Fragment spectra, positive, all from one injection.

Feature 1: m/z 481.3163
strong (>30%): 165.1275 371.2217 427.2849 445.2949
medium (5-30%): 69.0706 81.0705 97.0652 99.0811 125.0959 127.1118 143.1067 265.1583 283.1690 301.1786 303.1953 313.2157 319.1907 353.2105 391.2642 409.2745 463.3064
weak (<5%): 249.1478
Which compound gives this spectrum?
Ecdysterone, C27H44O7, [M+H]+, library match (level 2). SMILES CC(C)(O)CCC(O)C(C)(O)C1CCC2(O)C3=CC(=O)C4CC(O)C(O)CC4(C)C3CCC12C The isomer CC(C)(O)CCC(O)C(C)(O)C1CCC2(O)C3=C(CCC12C)C1(C)CC(O)C(O)CC1C(=O)C3 fits about as well. Class: Lipids and lipid-like molecules > Steroids and steroid derivatives. Retention time: 248 s.
Peak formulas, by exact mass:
- 69.0706 = C5H9+
- 81.0705 = C6H9+
- 97.0652 = C6H9O+
- 99.0811 = C6H11O+
- 125.0959 = C8H13O+
- 127.1118 = C8H15O+
- 143.1067 = C8H15O2+
- 165.1275 = C11H17O+
- 249.1478 = C15H21O3+
- 303.1953 = C19H27O3+
- 319.1907 = C19H27O4+
- 391.2642 = C27H35O2+ loss of H10O5
- 409.2745 = C27H37O3+ loss of H8O4
- 427.2849 = C27H39O4+ loss of 3 H2O
- 445.2949 = C27H41O5+ loss of 2 H2O
- 463.3064 = C27H43O6+ loss of H2O

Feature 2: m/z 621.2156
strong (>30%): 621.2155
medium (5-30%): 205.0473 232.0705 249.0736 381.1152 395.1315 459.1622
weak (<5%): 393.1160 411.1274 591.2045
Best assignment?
Likely formula C28H38O14 ([M+Na]+, ion C28H38NaO14+). Class: Lignan glycosides. Retention time: 250 s.
Possible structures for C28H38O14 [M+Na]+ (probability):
- COc1cc(C=CCO)cc(OC)c1OC(CO)C(O)c1cc(OC)c(OC2OC(CO)C(O)C(O)C2O)c(OC)c1: 44%
- COc1cc(C(O)C(COC2OC(CO)C(O)C(O)C2O)Oc2c(OC)cc(CC=CO)cc2OC)cc(OC)c1O: 4%
- COc1cc(OC(CO)C(O)c2cc(OC)c(OC3OC(CO)C(O)C(O)C3O)c(OC)c2)c(OC)cc1C=CCO: 4%
- none of these: 48%
Peak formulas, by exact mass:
- 205.0473 = C9H10NaO4+
- 232.0705 = C11H13NaO4+•
- 249.0736 = C11H14NaO5+
- 381.1152 = C16H22NaO9+
- 393.1160 = C17H22NaO9+
- 395.1315 = C17H24NaO9+
- 459.1622 = C22H28NaO9+
- 591.2045 = C27H36NaO13+ loss of CH2O
- 621.2155 = precursor

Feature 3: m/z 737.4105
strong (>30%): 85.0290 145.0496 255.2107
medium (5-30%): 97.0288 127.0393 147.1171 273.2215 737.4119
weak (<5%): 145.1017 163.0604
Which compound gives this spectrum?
The ion is C39H61O13+. Class: Steroids and steroid derivatives. Retention time: 256 s.
Peak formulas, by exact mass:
- 85.0290 = C4H5O2+
- 97.0288 = C5H5O2+
- 127.0393 = C6H7O3+
- 145.0496 = C6H9O4+
- 145.1017 = C11H13+
- 147.1171 = C11H15+
- 163.0604 = C6H11O5+
- 255.2107 = C19H27+
- 273.2215 = C19H29O+
- 737.4119 = precursor

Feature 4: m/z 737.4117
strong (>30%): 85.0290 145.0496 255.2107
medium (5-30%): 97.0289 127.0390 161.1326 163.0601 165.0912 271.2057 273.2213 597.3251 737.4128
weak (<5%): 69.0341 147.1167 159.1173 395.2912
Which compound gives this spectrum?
The ion is C39H61O13+. Class: Steroids and steroid derivatives. Retention time: 257 s.
Peak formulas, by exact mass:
- 69.0341 = C4H5O+
- 85.0290 = C4H5O2+
- 97.0289 = C5H5O2+
- 127.0390 = C6H7O3+
- 145.0496 = C6H9O4+
- 147.1167 = C11H15+
- 159.1173 = C12H15+
- 161.1326 = C12H17+
- 163.0601 = C6H11O5+
- 165.0912 = C10H13O2+
- 255.2107 = C19H27+
- 271.2057 = C19H27O+
- 273.2213 = C19H29O+
- 597.3251 = C31H49O11+
- 737.4128 = precursor

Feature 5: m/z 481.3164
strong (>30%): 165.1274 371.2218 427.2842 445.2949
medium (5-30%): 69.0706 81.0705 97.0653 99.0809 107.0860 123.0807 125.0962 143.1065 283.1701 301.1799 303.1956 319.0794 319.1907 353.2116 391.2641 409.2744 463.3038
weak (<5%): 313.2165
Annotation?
[M+H]+, C27H44O7, CC(C)(O)CCC(O)C(C)(O)C1CCC2(O)C3=CC(=O)C4CC(O)C(O)CC4(C)C3CCC12C, Ecdysterone [level 2] Ambiguous: CC(C)(O)CCC(O)C(C)(O)C1CCC2(O)C3=C(CCC12C)C1(C)CC(O)C(O)CC1C(=O)C3 fits too. Belongs to Lipids and lipid-like molecules / Steroids and steroid derivatives. Retention time: 247 s.
Peak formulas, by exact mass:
- 69.0706 = C5H9+
- 81.0705 = C6H9+
- 97.0653 = C6H9O+
- 99.0809 = C6H11O+
- 107.0860 = C8H11+
- 123.0807 = C8H11O+
- 125.0962 = C8H13O+
- 143.1065 = C8H15O2+
- 165.1274 = C11H17O+
- 303.1956 = C19H27O3+
- 319.1907 = C19H27O4+
- 391.2641 = C27H35O2+ loss of H10O5
- 409.2744 = C27H37O3+ loss of H8O4
- 427.2842 = C27H39O4+ loss of 3 H2O
- 445.2949 = C27H41O5+ loss of 2 H2O
- 463.3038 = C27H43O6+ loss of H2O

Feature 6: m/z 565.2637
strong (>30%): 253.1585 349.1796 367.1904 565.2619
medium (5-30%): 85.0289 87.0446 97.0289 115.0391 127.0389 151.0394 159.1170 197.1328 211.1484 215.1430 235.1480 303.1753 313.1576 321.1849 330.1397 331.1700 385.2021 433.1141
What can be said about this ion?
Likely formula C29H40O11 ([M+H]+, ion C29H41O11+). Class: Steroids and steroid derivatives. Retention time: 257 s.
Peak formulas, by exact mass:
- 85.0289 = C4H5O2+
- 87.0446 = C4H7O2+
- 97.0289 = C5H5O2+
- 115.0391 = C5H7O3+
- 127.0389 = C6H7O3+
- 151.0394 = C8H7O3+
- 159.1170 = C12H15+
- 197.1328 = C15H17+
- 211.1484 = C16H19+
- 215.1430 = C15H19O+
- 235.1480 = C18H19+
- 253.1585 = C18H21O+
- 303.1753 = C22H23O+
- 321.1849 = C22H25O2+
- 367.1904 = C23H27O4+
- 385.2021 = C23H29O5+
- 565.2619 = precursor

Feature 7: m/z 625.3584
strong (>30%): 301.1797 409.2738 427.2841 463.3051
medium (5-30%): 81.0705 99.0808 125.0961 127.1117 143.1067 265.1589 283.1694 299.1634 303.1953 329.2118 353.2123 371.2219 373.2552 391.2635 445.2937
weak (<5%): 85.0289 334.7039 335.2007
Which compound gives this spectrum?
The ion is C33H53O11+. Class: Steroids and steroid derivatives. Retention time: 258 s.
Peak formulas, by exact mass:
- 81.0705 = C6H9+
- 85.0289 = C4H5O2+
- 99.0808 = C6H11O+
- 125.0961 = C8H13O+
- 127.1117 = C8H15O+
- 143.1067 = C8H15O2+
- 265.1589 = C19H21O+
- 283.1694 = C19H23O2+
- 299.1634 = C19H23O3+
- 301.1797 = C19H25O3+
- 303.1953 = C19H27O3+
- 329.2118 = C21H29O3+
- 335.2007 = C23H27O2+
- 371.2219 = C23H31O4+
- 427.2841 = C27H39O4+
- 445.2937 = C27H41O5+
- 463.3051 = C27H43O6+

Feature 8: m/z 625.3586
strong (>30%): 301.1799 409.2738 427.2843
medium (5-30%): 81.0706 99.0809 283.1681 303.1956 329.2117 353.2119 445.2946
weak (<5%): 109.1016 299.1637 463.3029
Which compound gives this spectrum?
Level 2: C33H54O12 | [M+H-H2O]+ | C1(OC(C)(C)CCC(O)C(C)(O)C2CCC3(O)C4=CC(=O)C5CC(O)C(O)CC5(C)C4CCC23C)OC(CO)C(O)C(O)C1O No standard was run, so an isomer is possible. (Lipids and lipid-like molecules / Steroids and steroid derivatives). Retention time: 244 s.
Peak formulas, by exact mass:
- 81.0706 = C6H9+
- 99.0809 = C6H11O+
- 283.1681 = C19H23O2+
- 299.1637 = C19H23O3+
- 301.1799 = C19H25O3+
- 303.1956 = C19H27O3+
- 329.2117 = C21H29O3+
- 427.2843 = C27H39O4+
- 445.2946 = C27H41O5+

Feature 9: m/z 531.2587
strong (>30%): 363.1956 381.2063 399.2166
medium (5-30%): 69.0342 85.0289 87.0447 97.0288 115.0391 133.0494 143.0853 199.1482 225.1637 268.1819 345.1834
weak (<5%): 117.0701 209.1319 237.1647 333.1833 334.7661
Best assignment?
The ion is C29H39O9+. Class: Steroids and steroid derivatives. Retention time: 254 s.
Peak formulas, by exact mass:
- 69.0342 = C4H5O+
- 85.0289 = C4H5O2+
- 87.0447 = C4H7O2+
- 97.0288 = C5H5O2+
- 115.0391 = C5H7O3+
- 117.0701 = C9H9+
- 133.0494 = C5H9O4+
- 143.0853 = C11H11+
- 199.1482 = C15H19+
- 209.1319 = C16H17+
- 225.1637 = C17H21+
- 237.1647 = C18H21+
- 333.1833 = C23H25O2+
- 363.1956 = C24H27O3+
- 381.2063 = C24H29O4+
- 399.2166 = C24H31O5+

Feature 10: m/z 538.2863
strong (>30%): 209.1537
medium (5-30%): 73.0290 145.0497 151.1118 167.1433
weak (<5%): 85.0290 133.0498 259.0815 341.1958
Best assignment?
Likely formula C24H40O12 ([M+NH4]+, ion C24H44NO12+). Retention time: 246 s.
Peak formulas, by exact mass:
- 73.0290 = C3H5O2+
- 85.0290 = C4H5O2+
- 133.0498 = C5H9O4+
- 145.0497 = C6H9O4+
- 151.1118 = C10H15O+
- 167.1433 = C11H19O+
- 209.1537 = C13H21O2+
- 259.0815 = C11H15O7+
- 341.1958 = C18H29O6+

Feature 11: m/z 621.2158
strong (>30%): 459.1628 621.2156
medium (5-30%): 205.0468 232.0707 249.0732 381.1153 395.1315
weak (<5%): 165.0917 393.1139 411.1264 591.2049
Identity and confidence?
Likely formula C28H38O14 ([M+Na]+, ion C28H38NaO14+). Class: Lignan glycosides. Retention time: 248 s.
Possible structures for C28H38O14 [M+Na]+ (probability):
- COc1cc(C=CCO)cc(OC)c1OC(CO)C(O)c1cc(OC)c(OC2OC(CO)C(O)C(O)C2O)c(OC)c1: 44%
- COc1cc(C(O)C(COC2OC(CO)C(O)C(O)C2O)Oc2c(OC)cc(CC=CO)cc2OC)cc(OC)c1O: 4%
- COc1cc(OC(CO)C(O)c2cc(OC)c(OC3OC(CO)C(O)C(O)C3O)c(OC)c2)c(OC)cc1C=CCO: 4%
- none of these: 48%
Peak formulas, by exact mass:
- 165.0917 = C10H13O2+
- 205.0468 = C9H10NaO4+
- 232.0707 = C11H13NaO4+•
- 249.0732 = C11H14NaO5+
- 381.1153 = C16H22NaO9+
- 393.1139 = C17H22NaO9+
- 395.1315 = C17H24NaO9+
- 411.1264 = C17H24NaO10+
- 459.1628 = C22H28NaO9+
- 591.2049 = C27H36NaO13+ loss of CH2O
- 621.2156 = precursor

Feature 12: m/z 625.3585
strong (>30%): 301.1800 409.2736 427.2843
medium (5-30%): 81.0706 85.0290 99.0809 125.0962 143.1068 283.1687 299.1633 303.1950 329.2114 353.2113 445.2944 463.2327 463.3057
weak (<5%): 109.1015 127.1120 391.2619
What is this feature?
[M+H-H2O]+ of C33H54O12; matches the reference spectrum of OC1C(OC(C)(C)CCC(O)C(C)(O)C2CCC3(O)C4=CC(=O)C5CC(O)C(O)CC5(C)C4CCC23C)OC(CO)C(O)C1O. No standard was run, so an isomer is possible. Compound class: Lipids and lipid-like molecules > Steroids and steroid derivatives. Retention time: 247 s.
Peak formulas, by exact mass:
- 81.0706 = C6H9+
- 99.0809 = C6H11O+
- 125.0962 = C8H13O+
- 127.1120 = C8H15O+
- 143.1068 = C8H15O2+
- 283.1687 = C19H23O2+
- 299.1633 = C19H23O3+
- 301.1800 = C19H25O3+
- 303.1950 = C19H27O3+
- 329.2114 = C21H29O3+
- 427.2843 = C27H39O4+
- 445.2944 = C27H41O5+
- 463.3057 = C27H43O6+

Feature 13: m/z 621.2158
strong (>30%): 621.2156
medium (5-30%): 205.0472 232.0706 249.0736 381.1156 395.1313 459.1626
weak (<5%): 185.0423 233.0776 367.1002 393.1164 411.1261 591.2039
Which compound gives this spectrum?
Likely formula C28H38O14 ([M+Na]+, ion C28H38NaO14+). Class: Lignan glycosides. Retention time: 249 s.
Possible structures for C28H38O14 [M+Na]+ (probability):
- COc1cc(C=CCO)cc(OC)c1OC(CO)C(O)c1cc(OC)c(OC2OC(CO)C(O)C(O)C2O)c(OC)c1: 44%
- COc1cc(C(O)C(COC2OC(CO)C(O)C(O)C2O)Oc2c(OC)cc(CC=CO)cc2OC)cc(OC)c1O: 4%
- COc1cc(OC(CO)C(O)c2cc(OC)c(OC3OC(CO)C(O)C(O)C3O)c(OC)c2)c(OC)cc1C=CCO: 4%
- none of these: 48%
Peak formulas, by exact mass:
- 185.0423 = C6H10NaO5+
- 205.0472 = C9H10NaO4+
- 232.0706 = C11H13NaO4+•
- 233.0776 = C11H14NaO4+
- 249.0736 = C11H14NaO5+
- 367.1002 = C15H20NaO9+
- 381.1156 = C16H22NaO9+
- 395.1313 = C17H24NaO9+
- 411.1261 = C17H24NaO10+
- 459.1626 = C22H28NaO9+
- 591.2039 = C27H36NaO13+ loss of CH2O
- 621.2156 = precursor

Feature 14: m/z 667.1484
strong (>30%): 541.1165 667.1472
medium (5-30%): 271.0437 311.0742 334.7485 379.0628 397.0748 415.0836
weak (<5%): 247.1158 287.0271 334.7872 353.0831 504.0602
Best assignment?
Likely formula C27H32O18 ([M+Na]+, ion C27H32NaO18+). Class: Organooxygen compounds. Retention time: 246 s.
Possible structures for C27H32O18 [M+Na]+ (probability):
- Cc1occc(=O)c1OC1OC(COC(=O)CC(=O)OCC2OC(Oc3c(C)occc3=O)C(O)C(O)C2O)C(O)C(O)C1O (in silico): 16%
- none of these: 84%
Peak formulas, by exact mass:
- 247.1158 = C9H20NaO6+
- 311.0742 = C12H16NaO8+
- 353.0831 = C14H18NaO9+
- 379.0628 = C15H16NaO10+
- 415.0836 = C15H20NaO12+
- 667.1472 = precursor

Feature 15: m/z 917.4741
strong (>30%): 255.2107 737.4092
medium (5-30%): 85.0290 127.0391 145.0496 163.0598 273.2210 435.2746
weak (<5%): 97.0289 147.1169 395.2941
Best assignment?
The ion is C45H73O19+. Class: Steroids and steroid derivatives. Retention time: 254 s.
Peak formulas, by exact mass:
- 85.0290 = C4H5O2+
- 97.0289 = C5H5O2+
- 127.0391 = C6H7O3+
- 145.0496 = C6H9O4+
- 147.1169 = C11H15+
- 163.0598 = C6H11O5+
- 255.2107 = C19H27+
- 273.2210 = C19H29O+
- 395.2941 = C27H39O2+
- 435.2746 = C25H39O6+
- 737.4092 = C39H61O13+

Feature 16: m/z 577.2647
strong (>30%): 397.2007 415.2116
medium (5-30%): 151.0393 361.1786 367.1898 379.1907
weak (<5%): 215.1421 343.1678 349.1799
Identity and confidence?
Likely formula C30H40O11 ([M+H]+, ion C30H41O11+). Class: Steroids and steroid derivatives. Retention time: 250 s.
Peak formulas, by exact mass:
- 151.0393 = C8H7O3+
- 215.1421 = C15H19O+
- 349.1799 = C23H25O3+
- 367.1898 = C23H27O4+
- 379.1907 = C24H27O4+
- 397.2007 = C24H29O5+
- 415.2116 = C24H31O6+

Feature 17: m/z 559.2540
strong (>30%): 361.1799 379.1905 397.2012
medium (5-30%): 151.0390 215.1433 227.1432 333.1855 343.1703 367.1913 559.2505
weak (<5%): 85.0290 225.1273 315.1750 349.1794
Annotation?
The ion is C30H39O10+. Retention time: 248 s.
Peak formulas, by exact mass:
- 85.0290 = C4H5O2+
- 151.0390 = C8H7O3+
- 215.1433 = C15H19O+
- 225.1273 = C16H17O+
- 227.1432 = C16H19O+
- 315.1750 = C23H23O+
- 333.1855 = C23H25O2+
- 349.1794 = C23H25O3+
- 361.1799 = C24H25O3+
- 367.1913 = C23H27O4+
- 379.1905 = C24H27O4+
- 397.2012 = C24H29O5+
- 559.2505 = precursor

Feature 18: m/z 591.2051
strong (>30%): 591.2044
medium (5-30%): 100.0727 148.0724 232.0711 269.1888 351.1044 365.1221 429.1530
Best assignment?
Likely formula C27H36O13 ([M+Na]+, ion C27H36NaO13+). Retention time: 249 s.
Possible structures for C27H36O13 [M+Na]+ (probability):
- Citrusin B, COc1cc(C(O)C(CO)Oc2c(OC)cc(C=CCO)cc2OC)ccc1OC1OC(CO)C(O)C(O)C1O: 39%
- Guaiacylglycerol beta-sinapyl ether 7-O-glucoside, COc1cc(C(OC2OC(CO)C(O)C(O)C2O)C(CO)Oc2c(OC)cc(C=CCO)cc2OC)ccc1O: 7%
- COc1cc(C(O)C(COC2OC(CO)C(O)C(O)C2O)Oc2c(OC)cc(CC=CO)cc2OC)ccc1O: 4%
- none of these: 50%
Peak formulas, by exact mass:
- 232.0711 = C11H13NaO4+•
- 351.1044 = C15H20NaO8+
- 429.1530 = C21H26NaO8+
- 591.2044 = precursor

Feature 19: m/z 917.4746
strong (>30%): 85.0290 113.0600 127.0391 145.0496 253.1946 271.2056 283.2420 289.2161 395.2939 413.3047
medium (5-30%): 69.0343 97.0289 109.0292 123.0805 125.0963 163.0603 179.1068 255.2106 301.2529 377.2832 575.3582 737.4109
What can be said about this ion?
The ion is C45H73O19+. Class: Steroids and steroid derivatives. Retention time: 250 s.
Peak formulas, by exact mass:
- 69.0343 = C4H5O+
- 85.0290 = C4H5O2+
- 97.0289 = C5H5O2+
- 109.0292 = C6H5O2+
- 113.0600 = C6H9O2+
- 123.0805 = C8H11O+
- 125.0963 = C8H13O+
- 127.0391 = C6H7O3+
- 145.0496 = C6H9O4+
- 163.0603 = C6H11O5+
- 179.1068 = C11H15O2+
- 253.1946 = C19H25+
- 255.2106 = C19H27+
- 271.2056 = C19H27O+
- 283.2420 = C21H31+
- 289.2161 = C19H29O2+
- 301.2529 = C21H33O+
- 377.2832 = C27H37O+
- 395.2939 = C27H39O2+
- 413.3047 = C27H41O3+
- 575.3582 = C33H51O8+
- 737.4109 = C39H61O13+

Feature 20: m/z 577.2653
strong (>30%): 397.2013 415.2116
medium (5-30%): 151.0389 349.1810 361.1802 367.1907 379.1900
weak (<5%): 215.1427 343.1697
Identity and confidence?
Likely formula C30H40O11 ([M+H]+, ion C30H41O11+). Class: Steroids and steroid derivatives. Retention time: 248 s.
Peak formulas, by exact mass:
- 151.0389 = C8H7O3+
- 215.1427 = C15H19O+
- 349.1810 = C23H25O3+
- 367.1907 = C23H27O4+
- 379.1900 = C24H27O4+
- 397.2013 = C24H29O5+
- 415.2116 = C24H31O6+

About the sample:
Source: Gaultheria procumbens
Acquired on: Orbitrap Fusion
Sample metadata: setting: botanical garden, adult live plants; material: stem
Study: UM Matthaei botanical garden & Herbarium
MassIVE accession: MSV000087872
